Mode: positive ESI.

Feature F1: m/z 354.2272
Dominant (50-100%) | 137.060 [C8H9O2+] 74.097
Major (20-50%) | 175.075 [C11H11O2+] 153.055 [C8H9O3+]
Minor (5-20%) | 327.122 321.110 307.096 285.076 233.081 165.055 [C9H9O3+] 151.039 [C8H7O3+] 125.060 [C7H9O2+] 91.058 73.047 57.071 [C4H9+]
Trace (0-5%) | 339.122 311.127 306.088 285.009 279.103 277.086 187.075 [C12H11O2+] 177.054 111.044 107.086 95.050 93.034 75.100
Result: The ion is C19H32NO5+. RT = 2.9 min

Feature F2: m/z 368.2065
Dominant (50-100%) | 74.097
Major (20-50%) | 245.153 [C16H21O2+]
Minor (5-20%) | 368.205 [precursor] 163.075 [C10H11O2+] 123.044 [C7H7O2+] 91.057 89.060 [C4H9O2+] 60.045 57.071 [C4H9+]
Trace (0-5%) | 309.167 291.157 285.006 246.156 227.142 223.066 203.107 175.111 167.106 149.059 137.059 131.085 123.080 121.101 109.101 [C8H13+] 107.085 95.086 75.100 73.047
Result: The ion is C19H30NO6+. RT = 3.3 min

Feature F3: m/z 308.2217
Dominant (50-100%) | 74.097
Minor (5-20%) | 291.123 245.152 245.117 217.122 107.086 [C8H11+] 95.086 [C7H11+] 57.071 [C4H9+]
Trace (0-5%) | 247.131 219.137 203.106 201.126 175.111 [C12H15O+] 173.132 171.117 167.106 [C10H15O2+] 159.116 157.101 147.116 145.101 133.101 121.102 119.085 109.101 [C8H13+] 105.070 81.070 [C6H9+] 75.100 59.050 [C3H7O+]
Result: The ion is C18H30NO3+. RT = 4.1 min

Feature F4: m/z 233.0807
Dominant (50-100%) | 175.075 [C11H11O2+ (loss of C2H2O2)]
Major (20-50%) | 211.941 193.930 187.075 [C12H11O2+ (loss of CH2O2)] 173.096
Minor (5-20%) | 233.080 [precursor] 215.106 215.070 [C13H11O3+ (loss of H2O)] 189.126 189.091 [C12H13O2+ (loss of CO2)] 188.924 187.111 176.079 175.112 174.067 [C11H10O2+•] 170.914 160.052 159.117 157.064 [C11H9O+ (loss of C2H4O3)] 147.117 145.101 145.065 [C10H9O+ (loss of C3H4O3)] 133.101 131.085 129.070 [C10H9+] 119.086 [C9H11+] 107.086 105.070 [C8H9+]
Result: The ion is C13H13O4+. RT = 3.5 min

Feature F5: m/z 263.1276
Dominant (50-100%) | 263.127 [precursor] 217.122 [C14H17O2+ (loss of CH2O2)] 199.112 [C14H15O+ (loss of CH2O2 + H2O)] 189.127 [C13H17O+ (loss of C2H2O3)] 175.112 [C12H15O+ (loss of C3H4O3)]
Major (20-50%) | 235.133 [C14H19O3+ (loss of CO)] 219.138 [C14H19O2+ (loss of CO2)] 218.973 201.127 [C14H17O+ (loss of CH2O3)] 173.132 [C13H17+ (loss of C2H2O4)] 171.117 [C13H15+ (loss of C2H4O4)] 161.132 [C12H17+] 159.117 157.101 [C12H13+] 147.117 147.080 145.101 143.086 [C11H11+] 133.101 131.086 121.102 119.086 [C9H11+] 109.101 [C8H13+] 107.086 [C8H11+] 105.070 [C8H9+] 95.086 [C7H11+] 93.070 [C7H9+] 81.071 [C6H9+]
Result: The ion is C15H19O4+. RT = 3.8 min

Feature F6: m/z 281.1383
Dominant (50-100%) | 263.128 [C15H19O4+ (loss of H2O)] 235.133 [C14H19O3+ (loss of CH2O2)] 217.122 [C14H17O2+ (loss of CH2O2 + H2O)] 199.111 [C14H15O+ (loss of CH6O4)] 189.127 [C13H17O+ (loss of C2H4O4)] 175.112 [C12H15O+] 74.097
Major (20-50%) | 281.139 [precursor] 221.116 219.135 218.124 173.132 [C13H17+] 171.117 [C13H15+] 161.132 [C12H17+] 159.116 157.101 [C12H13+] 147.117 133.101 131.085 119.086 [C9H11+] 109.102 [C8H13+] 107.086 [C8H11+] 105.070 [C8H9+] 97.065 [C6H9O+] 95.086 [C7H11+] 93.070 [C7H9+] 89.060 [C4H9O2+] 81.070 [C6H9+]
Result: Likely formula C15H20O5 ([M+H]+, ion C15H21O5+). RT = 3.8 min

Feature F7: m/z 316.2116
Dominant (50-100%) | 74.097 [C4H12N+]
Major (20-50%) | 102.091 [C5H12NO+]
Minor (5-20%) | 293.860 281.859 271.204 270.331 224.287 188.115 187.111 [C13H15O+] 163.075 [C10H11O2+] 149.096 123.117 [C9H15+] 123.080 [C8H11O+] 121.101 109.101 [C8H13+] 107.085 [C8H11+] 95.086 [C7H11+] 93.070 [C7H9+] 81.070 [C6H9+] 75.100 57.071 [C4H9+]
Trace (0-5%) | 150.099 146.839 87.915
Result: The ion is C16H30NO5+. RT = 1.7 min

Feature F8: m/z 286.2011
Dominant (50-100%) | 74.097 [C4H12N+]
Major (20-50%) | 265.894
Minor (5-20%) | 254.889 237.909 227.142 226.893 213.127 209.131 208.883 191.179 [C14H23+ (loss of CH5NO4)] 183.101 149.096 147.117 147.081 135.079 121.102 109.101 [C8H13+] 107.086 [C8H11+] 105.071 [C8H9+] 95.086 [C7H11+] 81.070 [C6H9+] 75.100 70.066 [C4H8N+] 69.070 [C5H9+] 67.055 [C5H7+] 57.071 [C4H9+] 55.935
Trace (0-5%) | 97.065 [C6H9O+]
Result: The ion is C15H28NO4+. RT = 1.5 min

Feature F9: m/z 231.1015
Dominant (50-100%) | 231.101 [precursor]
Major (20-50%) | 173.096 [C12H13O+ (loss of C2H2O2)] 171.117 159.117 145.101
Minor (5-20%) | 213.127 189.090 [C12H13O2+ (loss of C2H2O)] 187.112 [C13H15O+ (loss of CO2)] 186.103 185.132 185.095 175.111 [C12H15O+ (loss of C2O2)] 175.075 [C11H11O2+ (loss of C3H4O)] 174.128 173.132 159.080 [C11H11O+ (loss of C3H4O2)] 157.101 [C12H13+ (loss of C2H2O3)] 144.093 [C11H12+•] 143.085 [C11H11+ (loss of C3H4O3)] 133.101 131.085 129.070 [C10H9+] 119.086 [C9H11+] 107.085 [C8H11+] 105.070 [C8H9+] 93.070 [C7H9+] 81.070 [C6H9+] 73.029 [C3H5O2+]
Result: The ion is C14H15O3+. RT = 3.3 min

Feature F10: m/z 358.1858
Dominant (50-100%) | 231.138 [C15H19O2+] 74.097
Major (20-50%) | 323.150 [C17H23O6+ (loss of H2O + NH3)] 297.150 277.145 259.133 [C16H19O3+ (loss of CH9NO4)] 217.122 [C14H17O2+] 213.127 [C15H17O+] 185.133 [C14H17+] 153.055 [C8H9O3+] 137.060 [C8H9O2+]
Minor (5-20%) | 315.158 305.136 299.200 269.154 261.148 251.143 241.123 [C16H17O2+] 232.142 215.143 [C15H19O+] 203.143 [C14H19O+] 199.112 [C14H15O+] 171.117 [C13H15+] 151.039 [C8H7O3+] 133.101 131.086 121.101 95.086 [C7H11+]
Result: The ion is C17H28NO7+. RT = 4.0 min

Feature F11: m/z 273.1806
Dominant (50-100%) | 172.133 [C9H18NO2+] 154.123 [C9H16NO+]
Major (20-50%) | 74.097 [C4H12N+]
Minor (5-20%) | 253.880 252.873 229.122 226.893 215.106 208.883 197.135 196.133 [C11H18NO2+ (loss of C2H7NO2)] 180.888 173.135 173.096 [C12H13O+] 155.126 137.096 [C9H13O+] 119.085 [C9H11+] 109.101 [C8H13+] 95.085 [C7H11+] 81.070 [C6H9+] 69.070 [C5H9+]
Trace (0-5%) | 185.940 173.117 [C9H17O3+] 147.080 145.101 107.085 [C8H11+] 56.050 [C3H6N+] 55.935
Result: The ion is C13H25N2O4+. RT = 2.7 min

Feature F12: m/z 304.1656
Dominant (50-100%) | 120.056 [C6H6N3+]
Major (20-50%) | 286.155 [C16H20N3O2+ (loss of H2O)] 74.097 [C4H12N+]
Minor (5-20%) | 287.160 261.148 259.132 243.138 241.122 215.143 [C15H19O+ (loss of CH3N3O2)] 213.127 [C15H17O+ (loss of CH5N3O2)] 205.050 [C9H7N3O3+•] 185.133 [C14H17+] 177.055 [C10H9O3+] 171.117 [C13H15+] 159.116 157.101 [C12H13+] 149.096 145.101 131.085 121.101 121.058 119.086 [C9H11+] 107.086 [C8H11+] 105.070 [C8H9+] 95.086 [C7H11+] 93.070 [C7H9+] 81.070 [C6H9+] 79.055 [C6H7+]
Result: Tentative composition C16H22N3O3+. RT = 3.9 min

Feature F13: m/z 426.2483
Dominant (50-100%) | 74.097 [C4H12N+]
Minor (5-20%) | 426.245 [precursor] 331.188 303.196 [C19H27O3+] 285.184 57.071 [C4H9+]
Trace (0-5%) | 332.194 304.199 199.148 177.091 123.081 119.086 77.076 60.045
Result: The ion is C22H36NO7+. This ion alone may not settle the call. RT = 2.8 min

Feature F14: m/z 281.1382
Dominant (50-100%) | 263.127 [C15H19O4+ (loss of H2O)] 235.132 [C14H19O3+ (loss of CH2O2)] 217.122 [C14H17O2+ (loss of CH2O2 + H2O)]
Major (20-50%) | 191.106 [C12H15O2+ (loss of C3H6O3)] 189.127 [C13H17O+ (loss of C2H4O4)] 175.111 [C12H15O+] 145.101 107.086 [C8H11+] 74.097
Minor (5-20%) | 281.142 [precursor] 264.131 261.041 219.100 203.106 [C13H15O2+ (loss of C2H6O3)] 199.111 [C14H15O+ (loss of CH6O4)] 173.132 171.116 [C13H15+] 157.101 [C12H13+] 147.117 135.080 [C9H11O+] 133.101 121.101 119.085 [C9H11+] 105.070 [C8H9+] 95.086 [C7H11+] 93.070 [C7H9+] 81.070 [C6H9+] 69.070 [C5H9+]
Result: Likely formula C15H20O5 ([M+H]+, ion C15H21O5+). RT = 3.3 min

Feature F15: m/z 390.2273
Dominant (50-100%) | 390.229 [precursor] 74.097 [C4H12N+]
Major (20-50%) | 331.188 330.206 [C20H28NO3+ (loss of C2H4O2)] 315.195 313.179 [C20H25O3+ (loss of C2H7NO2)] 290.174 285.184 269.190 [C19H25O+] 267.174 147.080 145.065 [C10H9O+] 107.086 [C8H11+] 100.076 [C5H10NO+] 58.066 [C3H8N+]
Minor (5-20%) | 297.185 [C20H25O2+ (loss of C2H7NO3)] 287.199 251.180 [C19H23+] 225.163 185.095 171.117 [C13H15+] 167.106 [C10H15O2+] 163.075 [C10H11O2+] 161.096 [C11H13O+] 159.080 [C11H11O+] 149.023 [C8H5O3+] 145.101 60.045 [C2H6NO+]
Result: The ion is C22H32NO5+. RT = 3.4 min

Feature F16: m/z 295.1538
Dominant (50-100%) | 249.148 [C15H21O3+ (loss of CH2O2)] 233.117 [C14H17O3+ (loss of C2H6O2)] 205.122 [C13H17O2+ (loss of C3H6O3)] 159.117 141.055 [C7H9O3+] 121.101
Major (20-50%) | 295.154 [precursor] 279.123 [C15H19O5+ (loss of CH4)] 231.138 [C15H19O2+ (loss of CH2O2 + H2O)] 215.107 [C14H15O2+ (loss of C2H8O3)] 187.111 [C13H15O+] 185.133 [C14H17+] 177.127 [C12H17O+] 167.107 [C10H15O2+] 145.101 139.112 [C9H15O+] 119.086 [C9H11+] 113.060 [C6H9O2+] 107.086 [C8H11+] 101.060 [C5H9O2+] 95.086 [C7H11+] 74.097
Minor (5-20%) | 251.128 [C14H19O4+ (loss of C2H4O)] 250.153 195.116 [C15H15+] 157.102 [C12H13+] 105.070 [C8H9+] 93.070 [C7H9+]
Result: Likely formula C16H22O5 ([M+H]+, ion C16H23O5+). RT = 3.6 min.
Chance of each structure for C16H22O5 [M+H]+: Oidiolactone e, CC1(C(=O)O)CCCC2(C)C3CC(=O)OCC3(O)C=CC12 (0.10); not listed (0.90)

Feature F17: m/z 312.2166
Dominant (50-100%) | 74.097
Major (20-50%) | 187.112
Minor (5-20%) | 269.188 227.143 [C16H19O+ (loss of CH11NO3)] 199.111 185.096 159.117 147.080 145.101 133.065 [C9H9O+] 121.101 107.085 [C8H11+] 95.085 [C7H11+] 81.070 [C6H9+] 57.070 [C4H9+]
Trace (0-5%) | 249.111 203.106 187.074 161.096 159.080 [C11H11O+] 157.101 [C12H13+] 149.059 [C9H9O2+] 137.059 133.101 119.085 [C9H11+] 109.101 [C8H13+] 109.065 [C7H9O+] 75.100
Result: The ion is C17H30NO4+. RT = 2.8 min

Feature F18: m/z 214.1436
Dominant (50-100%) | 154.122 [C9H16NO+ (loss of C2H4O2)]
Major (20-50%) | 172.133 [C9H18NO2+ (loss of C2H2O)]
Minor (5-20%) | 193.947 192.947 187.111 176.973 173.081 171.117 157.101 155.126 155.070 [C8H11O3+ (loss of C3H9N)] 145.101 143.085 [C11H11+ (loss of H9NO3)] 141.000 137.096 [C9H13O+ (loss of C2H7NO2)] 131.086 119.086 [C9H11+ (loss of C2H9NO3)] 111.044 [C6H7O2+] 109.101 [C8H13+] 98.060 [C5H8NO+] 95.086 [C7H11+] 93.070 [C7H9+] 91.054 [C7H7+] 74.097 [C4H12N+] 69.070 [C5H9+] 67.055 [C5H7+] 56.050 [C3H6N+] 55.935
Result: The ion is C11H20NO3+. RT = 2.7 min

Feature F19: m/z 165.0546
Dominant (50-100%) | 147.044 [C9H7O2+ (loss of H2O)]
Major (20-50%) | 119.049 [C8H7O+ (loss of CH2O2)]
Minor (5-20%) | 148.047 91.055 [C7H7+ (loss of C2H2O3)] 84.960
Trace (0-5%) | 141.981 139.982 123.080 121.101 120.053 116.966 107.086
Result: The ion is C9H9O3+. RT = 2.6 min

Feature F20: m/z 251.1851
Dominant (50-100%) | 59.050 [C3H7O+]
Minor (5-20%) | 231.054 231.030 222.961 205.122 191.179 187.111 178.971 171.117 159.116 149.096 147.080 133.101 123.080 [C8H11O+] 121.101 119.085 [C9H11+] 117.091 [C6H13O2+] 109.101 [C8H13+] 109.065 [C7H9O+] 107.085 [C8H11+] 105.070 [C8H9+] 104.107 95.086 [C7H11+] 81.070 [C6H9+] 69.070 [C5H9+] 57.070 [C4H9+] 57.034 [C3H5O+] 55.935
Result: Likely formula C12H26O5 ([M+H]+, ion C12H27O5+). Likely class: Organooxygen compounds. RT = 2.6 min.
Chance of each structure for C12H26O5 [M+H]+: Tetrapropylene glycol, CC(O)COC(C)COC(C)COC(C)CO (0.36); not listed (0.64)

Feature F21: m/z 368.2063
Dominant (50-100%) | 74.097
Minor (5-20%) | 350.196 [C19H28NO5+ (loss of H2O)] 291.159 [C17H23O4+ (loss of C2H7NO2)] 245.154 [C16H21O2+] 163.075 [C10H11O2+] 147.081 123.044 [C7H7O2+] 109.101 [C8H13+] 107.086 [C8H11+] 60.045 57.071 [C4H9+]
Trace (0-5%) | 313.179 285.009 267.175 246.157 227.143 175.112 159.117 151.039 147.117 137.059 121.101 119.086 109.065 95.086 [C7H11+] 91.058 75.100 73.047
Result: The ion is C19H30NO6+. RT = 3.8 min

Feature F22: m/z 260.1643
Dominant (50-100%) | 260.164 [precursor]
Minor (5-20%) | 147.044 [C9H7O2+]
Trace (0-5%) | 245.142 [C15H19NO2+•] 236.940 221.108 217.122 215.106 [C14H15O2+ (loss of C2H7N)] 203.106 [C13H15O2+ (loss of C3H7N)] 201.126 187.111 [C13H15O+ (loss of C3H7NO)] 173.132 [C13H17+ (loss of C3H5NO2)] 171.116 [C13H15+ (loss of C3H7NO2)] 159.117 147.116 147.080 145.101 143.086 [C11H11+] 135.081 [C9H11O+] 133.101 131.086 120.056 119.086 [C9H11+] 109.065 [C7H9O+] 107.086 [C8H11+] 95.086 [C7H11+] 93.070 [C7H9+] 72.938 55.935
Result: The ion is C16H22NO2+. RT = 2.6 min

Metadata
Source given for the study: environmental samples
Mass spectrometer: Q Exactive HF
Preparation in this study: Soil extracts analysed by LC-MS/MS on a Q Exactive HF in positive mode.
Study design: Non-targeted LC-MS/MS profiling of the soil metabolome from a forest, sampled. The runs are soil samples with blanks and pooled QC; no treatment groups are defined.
Method: positive mode LC-MS/MS, Q Exactive HF
Setting: forest
Material: forest soil
Data set: Tuebingen Forest Soil Meta-Metabolome
Repository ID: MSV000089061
